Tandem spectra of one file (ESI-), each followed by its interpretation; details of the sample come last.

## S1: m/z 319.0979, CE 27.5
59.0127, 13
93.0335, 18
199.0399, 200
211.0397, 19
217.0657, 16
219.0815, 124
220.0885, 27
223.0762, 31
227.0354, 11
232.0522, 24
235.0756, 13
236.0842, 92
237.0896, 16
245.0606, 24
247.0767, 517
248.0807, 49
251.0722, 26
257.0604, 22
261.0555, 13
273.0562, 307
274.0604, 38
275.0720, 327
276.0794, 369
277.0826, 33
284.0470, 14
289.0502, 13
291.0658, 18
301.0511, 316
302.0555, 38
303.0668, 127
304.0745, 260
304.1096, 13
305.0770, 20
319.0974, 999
Ion formula C20H15O4-; adduct and structure open.
Assigned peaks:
m/z 199.0399 C12H7O3-
m/z 219.0815 C16H11O-
m/z 223.0762 C15H11O2- loss of C5H4O2
m/z 236.0842 C16H12O2-•
m/z 245.0606 C17H9O2- loss of C3H6O2
m/z 247.0767 C17H11O2- loss of C3H4O2
m/z 251.0722 C16H11O3- loss of C4H4O
m/z 275.0720 C18H11O3- loss of C2H4O
m/z 276.0794 C18H12O3-•
m/z 303.0668 C19H11O4- loss of CH4
m/z 304.0745 C19H12O4-•
m/z 319.0974 C20H15O4- precursor

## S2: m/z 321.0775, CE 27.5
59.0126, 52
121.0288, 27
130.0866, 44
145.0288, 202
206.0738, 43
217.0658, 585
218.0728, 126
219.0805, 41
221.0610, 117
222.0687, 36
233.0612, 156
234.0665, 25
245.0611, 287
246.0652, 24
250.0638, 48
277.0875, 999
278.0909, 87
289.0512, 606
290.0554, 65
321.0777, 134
Ion formula C19H13O5-; adduct and structure open.
Assigned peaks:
m/z 217.0658 C16H9O-
m/z 221.0610 C15H9O2-
m/z 233.0612 C16H9O2- loss of C3H4O3
m/z 245.0611 C17H9O2- loss of C2H4O3
m/z 277.0875 C18H13O3- loss of CO2
m/z 321.0777 C19H13O5- precursor

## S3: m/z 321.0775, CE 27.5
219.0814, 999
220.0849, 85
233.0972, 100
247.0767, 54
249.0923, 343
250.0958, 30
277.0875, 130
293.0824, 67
Ion formula C19H13O5-; adduct and structure open.
Assigned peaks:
m/z 219.0814 C16H11O-
m/z 233.0972 C17H13O- loss of C2O4
m/z 247.0767 C17H11O2- loss of C2H2O3
m/z 249.0923 C17H13O2- loss of C2O3
m/z 277.0875 C18H13O3- loss of CO2
m/z 293.0824 C18H13O4- loss of CO

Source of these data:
Organism listed for the study: Musa balbisiana
Instrument: Q Exactive
Dataset: Reference metabolome of Musa balbisiana, several tissues, redundant spectra removed
